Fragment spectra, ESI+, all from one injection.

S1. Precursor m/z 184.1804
49.939:14 60.081:25[C3H10N+] 70.889:18 72.081:37[C4H10N+] 86.096:100[C5H12N+ loss of C5H10N2] 113.107:27[C6H13N2+ loss of C4H9N] 125.000:78 139.124:19[C8H15N2+ loss of C2H7N]
Result: Composition C10H22N3+; not identified further. (p = 0.98). tR 832 s. Collision energy 50.

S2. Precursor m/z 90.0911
44.049:100[C2H6N+ loss of C2H6O] 72.081:56[C4H10N+ loss of H2O] 90.091:45[C4H12NO+ precursor]
Result: Ion C4H12NO+, likely [M+H]+ of C4H11NO; structure open. Likely class: Organonitrogen compounds. (p = 0.99). tR 832 s. Collision energy 50.
Structure candidates for C4H11NO [M+H]+, most likely first: 2-(ethylamino)ethanol, CCNCCO 0.27 | Dimethylethanolamine, CN(C)CCO 0.25 | 3-(methylamino)propan-1-ol, CNCCCO 0.05 | none of these 0.43

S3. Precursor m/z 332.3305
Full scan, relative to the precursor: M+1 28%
58.065:34[C3H8N+] 63.946:2 91.054:100[C7H7+] 240.268:24[C16H34N+ loss of C7H8] 332.331:56[C23H42N+ precursor]
Result: Composition C23H42N+; not identified further. Likely class: Benzene and substituted derivatives. (p = 1.00). tR 833 s. Collision energy 50.

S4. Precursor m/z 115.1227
44.050:4 55.054:26[C4H7+ loss of C2H8N2] 70.065:100[C4H8N+ loss of C2H7N] 72.081:95[C4H10N+ loss of C2H5N] 87.092:8[C4H11N2+ loss of C2H4] 97.076:7 115.123:10[C6H15N2+ precursor]
Result: Ion C6H15N2+, likely [M+H]+ of C6H14N2; structure open. Likely class: Organonitrogen compounds. (p = 0.93). tR 833 s. Collision energy 50.

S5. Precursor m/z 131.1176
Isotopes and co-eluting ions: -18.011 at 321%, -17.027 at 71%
44.903:8 72.081:9[C4H10N+ loss of C2H5NO] 88.076:18[C4H10NO+ loss of C2H5N] 131.118:100[C6H15N2O+ precursor]
Result: Ion C6H15N2O+, likely [M+H]+ of C6H14N2O; structure open. (p = 0.91). tR 833 s. Collision energy 50.
Structure candidates for C6H14N2O [M+H]+, most likely first: N-(1-aminoethyl)-N-ethylacetamide, CCN(C(C)=O)C(C)N 0.07 | 5-methyl-3-propyl-1,2,4-oxadiazolidine, CCCC1NOC(C)N1 0.04 | none of these 0.89

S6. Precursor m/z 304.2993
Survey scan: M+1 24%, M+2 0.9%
58.065:36[C3H8N+] 91.054:100[C7H7+] 121.045:3 205.951:3 212.237:25[C14H30N+ loss of C7H8] 304.300:76[C21H38N+ precursor]
Result: [M]+ of C21H38N: Benzododecinium, CCCCCCCCCCCC[N+](C)(C)Cc1ccccc1, or an isomer much like it. (p = 0.97). tR 833 s. Collision energy 50.
Structure candidates for C21H38N [M]+, most likely first: Benzododecinium, CCCCCCCCCCCC[N+](C)(C)Cc1ccccc1 0.97 | none of these 0.03

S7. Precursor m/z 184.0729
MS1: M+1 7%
60.081:25[C3H10N+] 72.081:46[C4H10N+] 86.096:100[C5H12N+ loss of H3PO4] 98.984:23[H4O4P+ loss of C5H11N] 113.108:24 125.000:95[C2H6O4P+ loss of C3H9N] 184.073:84[C5H15NO4P+ precursor]
Result: Composition C5H15NO4P+; not identified further. (p = 1.00). tR 834 s. Collision energy 50.

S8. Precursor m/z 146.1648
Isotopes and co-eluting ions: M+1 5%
58.065:14[C3H8N+ loss of C4H12N2] 72.081:100[C4H10N+ (*CCCCN)] 84.081:8 112.112:12 129.138:9[C7H17N2+ loss of NH3] 146.166:10[C7H20N3+ precursor]
Result: Level 2: spermidine | C7H19N3 | [M+H]+ | NCCCCNCCCN A positional isomer or stereoisomer could give the same spectrum. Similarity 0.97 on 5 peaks. tR 834 s. Collision energy 50.

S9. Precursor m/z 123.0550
76.094:5 80.049:21[C5H6N+ loss of HNCO] 96.044:6[C5H6NO+ loss of HCN] 123.055:100[C6H7N2O+ precursor]
Result: Composition C6H7N2O+; not identified further. Possibly formed in the source. (p = 1.00). tR 834 s. Collision energy 50.

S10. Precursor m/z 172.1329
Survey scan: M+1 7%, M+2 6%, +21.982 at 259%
54.047:49 63.917:58 67.054:100[C5H7+] 109.101:89[C8H13+ loss of CH5NO2]
Result: Composition C9H18NO2+; not identified further. (p = 0.99). tR 835 s. Collision energy 50.

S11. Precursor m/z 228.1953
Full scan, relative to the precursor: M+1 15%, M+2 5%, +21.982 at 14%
55.054:35[C4H7+] 57.908:30 67.054:45[C5H7+] 95.086:100[C7H11+]
Result: Composition C13H26NO2+; not identified further. (p = 1.00). tR 836 s. Collision energy 50.

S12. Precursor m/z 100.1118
55.054:16[C4H7+ loss of C2H7N] 83.086:9[C6H11+ loss of NH3] 100.112:100[C6H14N+ precursor]
Result: Composition C6H14N+; not identified further. (p = 1.00). tR 837 s. Collision energy 50.

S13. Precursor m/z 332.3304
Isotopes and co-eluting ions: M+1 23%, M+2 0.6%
58.065:40[C3H8N+] 91.054:100[C7H7+] 240.268:26[C16H34N+ loss of C7H8] 332.331:78[C23H42N+ precursor]
Result: [M]+ of C23H42N: Benzyl-dimethyl-tetradecylammonium, CCCCCCCCCCCCCC[N+](C)(C)Cc1ccccc1, or an isomer much like it. Likely class: Benzene and substituted derivatives. (p = 0.97). tR 837 s. Collision energy 50.
Structure candidates for C23H42N [M]+, most likely first: Benzyl-dimethyl-tetradecylammonium, CCCCCCCCCCCCCC[N+](C)(C)Cc1ccccc1 0.97 | none of these 0.03

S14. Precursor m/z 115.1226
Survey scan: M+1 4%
55.054:30[C4H7+ loss of C2H8N2] 60.910:4 70.065:59[C4H8N+ loss of C2H7N] 72.081:100[C4H10N+ loss of C2H5N] 87.092:6[C4H11N2+ loss of C2H4] 97.076:4 98.096:5[C6H12N+ loss of NH3] 115.123:9[C6H15N2+ precursor]
Result: Ion C6H15N2+, likely [M+H]+ of C6H14N2; structure open. Likely class: Organonitrogen compounds. (p = 0.93). tR 837 s. Collision energy 50.

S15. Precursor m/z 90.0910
44.049:100[C2H6N+ loss of C2H6O] 72.081:50[C4H10N+ loss of H2O] 90.091:55[C4H12NO+ precursor]
Result: Ion C4H12NO+, likely [M+H]+ of C4H11NO; structure open. Likely class: Organonitrogen compounds. (p = 0.99). tR 838 s. Collision energy 50.
Structure candidates for C4H11NO [M+H]+, most likely first: 2-(ethylamino)ethanol, CCNCCO 0.27 | Dimethylethanolamine, CN(C)CCO 0.25 | 3-(methylamino)propan-1-ol, CNCCCO 0.05 | none of these 0.43

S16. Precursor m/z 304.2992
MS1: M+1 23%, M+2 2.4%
58.065:39[C3H8N+] 63.073:3 91.054:100[C7H7+] 212.237:23[C14H30N+ loss of C7H8] 212.970:3 234.799:2 263.818:3 304.299:66[C21H38N+ precursor]
Result: [M]+ of C21H38N: Benzododecinium, CCCCCCCCCCCC[N+](C)(C)Cc1ccccc1, or an isomer much like it. (p = 0.97). tR 838 s. Collision energy 50.
Structure candidates for C21H38N [M]+, most likely first: Benzododecinium, CCCCCCCCCCCC[N+](C)(C)Cc1ccccc1 0.97 | none of these 0.03

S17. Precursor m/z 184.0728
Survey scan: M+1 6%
72.081:33[C4H10N+] 86.096:98[C5H12N+ loss of H3PO4] 98.985:17[H4O4P+ loss of C5H11N] 104.105:13 113.108:19 125.000:86[C2H6O4P+ loss of C3H9N] 184.074:100[C5H15NO4P+ precursor]
Result: Phosphocholine, C[N+](C)(C)CCOP(=O)([O-])O; C5H15NO4P, [M]+. No standard was run. (p = 0.95). tR 838 s. Collision energy 50.
Structure candidates for C5H14NO4P [M]+, most likely first: Phosphocholine, C[N+](C)(C)CCOP(=O)([O-])O 0.95 | none of these 0.05

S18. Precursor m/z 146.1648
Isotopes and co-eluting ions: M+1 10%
58.065:10[C3H8N+ loss of C4H12N2] 72.081:100[C4H10N+ (*CCCCN)] 73.094:5 73.962:5 75.092:6[C3H11N2+ loss of C4H9N] 84.081:10 112.112:18 129.138:7[C7H17N2+ loss of NH3] 146.165:11[C7H20N3+ precursor]
Result: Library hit: spermidine; C7H19N3; [M+H]+; NCCCCNCCCN. (Organic nitrogen compounds / Organonitrogen compounds). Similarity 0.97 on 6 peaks. tR 838 s. Collision energy 50.

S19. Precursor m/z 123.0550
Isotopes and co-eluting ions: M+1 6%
76.094:8 78.034:3[C5H4N+ loss of CH3NO] 80.050:19[C5H6N+ loss of HNCO] 84.102:3 96.044:3[C5H6NO+ loss of HCN] 123.055:100[C6H7N2O+ precursor]
Result: Composition C6H7N2O+; not identified further. Possibly formed in the source. (p = 1.00). tR 839 s. Collision energy 50.

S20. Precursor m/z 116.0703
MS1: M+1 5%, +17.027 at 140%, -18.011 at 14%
55.054:3 70.065:100[C4H8N+ pyrrolinium (proline/pyrrolidine immonium)] 72.081:10[C4H10N+ loss of CO2] 73.084:4 98.096:7 116.071:22[C5H10NO2+ precursor]
Result: Proline, O=C(O)C1CCCN1; C5H9NO2, [M+H]+. No standard was run. Likely class: Carboxylic acids and derivatives. (p = 0.96). tR 840 s. Collision energy 50.
Structure candidates for C5H9NO2 [M+H]+, most likely first: Proline, O=C(O)C1CCCN1 0.96 | none of these 0.04

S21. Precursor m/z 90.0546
41.065:9 44.049:100[C2H6N+ loss of CH2O2] 72.081:47 90.055:22[C3H8NO2+ precursor]
Result: Ion C3H8NO2+, likely [M+H]+ of C3H7NO2; structure open. Likely class: Carboxylic acids and derivatives. (p = 0.98). tR 840 s. Collision energy 50.
Structure candidates for C3H7NO2 [M+H]+, most likely first: Alanine, CC(N)C(=O)O 0.19 | Sarcosine, CNCC(=O)O 0.06 | none of these 0.75

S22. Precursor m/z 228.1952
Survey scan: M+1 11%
52.936:46 55.054:78[C4H7+] 81.070:72[C6H9+] 95.086:100[C7H11+] 109.101:54[C8H13+] 119.150:53 132.939:62 221.057:52
Result: Composition C13H26NO2+; not identified further. (p = 1.00). tR 840 s. Collision energy 50.
Structure candidates for C13H22O2 [M+NH4]+, most likely first: Neryl propionate, CCC(=O)OCC=C(C)CCC=C(C)C 0.30 | none of these 0.70

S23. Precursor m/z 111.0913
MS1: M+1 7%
42.034:2[C2H4N+ loss of C4H7N] 70.065:18[C4H8N+ loss of C2H3N] 107.026:1 111.091:100[C6H11N2+ precursor]
Result: Composition C6H11N2+; not identified further. (p = 0.99). tR 841 s. Collision energy 50.

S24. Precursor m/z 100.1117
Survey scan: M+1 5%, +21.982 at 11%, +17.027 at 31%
55.054:19[C4H7+ loss of C2H7N] 83.086:15[C6H11+ loss of NH3] 100.112:100[C6H14N+ precursor]
Result: Composition C6H14N+; not identified further. (p = 1.00). tR 841 s. Collision energy 50.

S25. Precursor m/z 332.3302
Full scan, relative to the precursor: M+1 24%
58.065:38[C3H8N+] 91.054:100[C7H7+] 240.268:27[C16H34N+ loss of C7H8] 332.331:82[C23H42N+ precursor]
Result: [M]+ of C23H42N: Benzyl-dimethyl-tetradecylammonium, CCCCCCCCCCCCCC[N+](C)(C)Cc1ccccc1, or an isomer much like it. Likely class: Benzene and substituted derivatives. (p = 0.96). tR 842 s. Collision energy 50.
Structure candidates for C23H42N [M]+, most likely first: Benzyl-dimethyl-tetradecylammonium, CCCCCCCCCCCCCC[N+](C)(C)Cc1ccccc1 0.96 | none of these 0.04

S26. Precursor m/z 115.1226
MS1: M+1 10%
44.049:6[C2H6N+ loss of C4H9N] 55.054:23[C4H7+ loss of C2H8N2] 70.065:52[C4H8N+ loss of C2H7N] 72.081:100[C4H10N+ loss of C2H5N] 98.096:8[C6H12N+ loss of NH3] 115.123:8[C6H15N2+ precursor]
Result: Ion C6H15N2+, likely [M+H]+ of C6H14N2; structure open. (p = 0.74). tR 842 s. Collision energy 50.
Structure candidates for C6H14N2 [M+H]+, most likely first: 2,4,5-trimethylimidazolidine, CC1NC(C)C(C)N1 0.05 | 2-methyl-1,3-diazepane, CC1NCCCCN1 0.04 | N'-ethenylbutane-1,4-diamine, C=CNCCCCN 0.04 | 2-(aziridin-1-yl)-2-methylpropan-1-amine, CC(C)(CN)N1CC1 0.03 | none of these 0.84

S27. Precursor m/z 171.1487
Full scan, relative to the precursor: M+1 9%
46.065:82[C2H8N+] 55.054:31[C4H7+] 72.044:100[C3H6NO+ loss of C6H13N] 89.071:39[C3H9N2O+ loss of C6H10] 93.050:19 145.149:20 171.150:29[C9H19N2O+ precursor]
Result: 3-Cyclohexyl-1,1-dimethylurea, CN(C)C(=O)NC1CCCCC1; C9H18N2O, [M+H]+. No standard was run. (p = 0.90). tR 842 s. Collision energy 50.
Structure candidates for C9H18N2O [M+H]+, most likely first: 3-Cyclohexyl-1,1-dimethylurea, CN(C)C(=O)NC1CCCCC1 0.90 | none of these 0.10

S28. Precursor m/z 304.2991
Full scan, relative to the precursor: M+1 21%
58.065:38[C3H8N+] 85.011:3 91.054:100[C7H7+] 212.236:24[C14H30N+ loss of C7H8] 304.299:73[C21H38N+ precursor]
Result: [M]+ of C21H38N: Benzododecinium, CCCCCCCCCCCC[N+](C)(C)Cc1ccccc1, or an isomer much like it. Likely class: Benzene and substituted derivatives. (p = 0.97). tR 843 s. Collision energy 50.
Structure candidates for C21H38N [M]+, most likely first: Benzododecinium, CCCCCCCCCCCC[N+](C)(C)Cc1ccccc1 0.97 | none of these 0.03

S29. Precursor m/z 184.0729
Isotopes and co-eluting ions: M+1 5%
72.081:20[C4H10N+] 86.096:100[C5H12N+ loss of H3PO4] 98.985:33[H4O4P+ loss of C5H11N] 113.108:28 124.990:17 125.000:77[C2H6O4P+ loss of C3H9N] 184.074:99[C5H15NO4P+ precursor]
Result: Phosphocholine, C[N+](C)(C)CCOP(=O)([O-])O; C5H15NO4P, [M]+. No standard was run. (p = 0.94). tR 843 s. Collision energy 50.
Structure candidates for C5H14NO4P [M]+, most likely first: Phosphocholine, C[N+](C)(C)CCOP(=O)([O-])O 0.94 | none of these 0.06

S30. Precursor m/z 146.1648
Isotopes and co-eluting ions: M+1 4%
58.065:10[C3H8N+ loss of C4H12N2] 72.081:100[C4H10N+ (*CCCCN)] 84.081:9 112.112:19 127.162:5 129.139:6[C7H17N2+ loss of NH3] 146.165:8[C7H20N3+ precursor]
Result: spermidine, C7H19N3, [M+H]+, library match (level 2). SMILES NCCCCNCCCN. (Organonitrogen compounds). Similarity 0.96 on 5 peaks. tR 843 s. Collision energy 50.

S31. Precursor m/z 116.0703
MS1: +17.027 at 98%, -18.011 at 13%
70.065:100[C4H8N+ pyrrolinium (proline/pyrrolidine immonium)] 72.081:14[C4H10N+ loss of CO2] 73.084:6 105.049:4 116.071:30[C5H10NO2+ precursor]
Result: Proline, O=C(O)C1CCCN1; C5H9NO2, [M+H]+. No standard was run. Likely class: Carboxylic acids and derivatives. (p = 0.96). tR 845 s. Collision energy 50.
Structure candidates for C5H9NO2 [M+H]+, most likely first: Proline, O=C(O)C1CCCN1 0.96 | none of these 0.04

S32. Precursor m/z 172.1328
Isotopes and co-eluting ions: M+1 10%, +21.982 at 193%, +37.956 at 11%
56.073:41 67.054:100[C5H7+] 109.101:73[C8H13+ loss of CH5NO2] 126.101:44
Result: Composition C9H18NO2+; not identified further. (p = 1.00). tR 845 s. Collision energy 50.

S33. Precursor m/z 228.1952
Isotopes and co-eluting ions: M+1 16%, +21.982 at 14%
67.054:56[C5H7+] 81.070:60[C6H9+] 95.086:100[C7H11+] 109.101:53[C8H13+] 141.010:46
Result: Composition C13H26NO2+; not identified further. (p = 0.99). tR 845 s. Collision energy 50.

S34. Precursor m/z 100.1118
55.054:22[C4H7+ loss of C2H7N] 81.010:6 83.085:15[C6H11+ loss of NH3] 100.112:100[C6H14N+ precursor]
Result: Composition C6H14N+; not identified further. (p = 1.00). tR 846 s. Collision energy 50.

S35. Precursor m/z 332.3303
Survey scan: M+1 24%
58.065:42[C3H8N+] 91.054:100[C7H7+] 240.268:28[C16H34N+ loss of C7H8] 332.331:87[C23H42N+ precursor]
Result: Composition C23H42N+; not identified further. Likely class: Benzene and substituted derivatives. (p = 1.00). tR 846 s. Collision energy 50.

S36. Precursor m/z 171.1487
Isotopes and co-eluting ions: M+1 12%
46.065:93[C2H8N+] 55.054:32[C4H7+] 72.044:100[C3H6NO+ loss of C6H13N] 78.991:23 83.086:28[C6H11+ (*C1CCCCC1)] 89.071:55[C3H9N2O+ loss of C6H10] 171.150:75[C9H19N2O+ precursor]
Result: 3-Cyclohexyl-1,1-dimethylurea, CN(C)C(=O)NC1CCCCC1; C9H18N2O, [M+H]+. No standard was run. Likely class: Organic carbonic acids and derivatives. (p = 0.92). tR 847 s. Collision energy 50.
Structure candidates for C9H18N2O [M+H]+, most likely first: 3-Cyclohexyl-1,1-dimethylurea, CN(C)C(=O)NC1CCCCC1 0.92 | none of these 0.08

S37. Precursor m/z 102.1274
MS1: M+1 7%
40.985:4 46.065:8[C2H8N+ loss of C4H8] 58.065:7[C3H8N+ loss of C3H8] 74.096:16[C4H12N+ loss of C2H4] 102.128:100[C6H16N+ precursor]
Result: Composition C6H16N+; not identified further. Likely class: Organonitrogen compounds. Possibly formed in the source. (p = 1.00). tR 847 s. Collision energy 50.

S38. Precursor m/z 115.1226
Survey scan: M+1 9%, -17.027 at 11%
55.054:27[C4H7+ loss of C2H8N2] 70.065:43[C4H8N+ loss of C2H7N] 72.081:100[C4H10N+ loss of C2H5N] 87.092:5[C4H11N2+ loss of C2H4] 98.096:6[C6H12N+ loss of NH3] 115.123:12[C6H15N2+ precursor]
Result: Ion C6H15N2+, likely [M+H]+ of C6H14N2; structure open. (p = 0.74). tR 847 s. Collision energy 50.
Structure candidates for C6H14N2 [M+H]+, most likely first: 2,4,5-trimethylimidazolidine, CC1NC(C)C(C)N1 0.05 | 2-methyl-1,3-diazepane, CC1NCCCCN1 0.04 | N'-ethenylbutane-1,4-diamine, C=CNCCCCN 0.04 | 2-(aziridin-1-yl)-2-methylpropan-1-amine, CC(C)(CN)N1CC1 0.03 | none of these 0.84

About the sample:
Organism or sample type: Homo sapiens (uninfected)
MS platform: Thermo Orbitrap Exploris 240
Run details: health: uninfected; time: 8 h; material: red blood cells; dose: 41 µM; chromatography: HILIC; Atlantis Premier BEH Z-HILIC (100 x 2.1mm, 1.7um)
Project: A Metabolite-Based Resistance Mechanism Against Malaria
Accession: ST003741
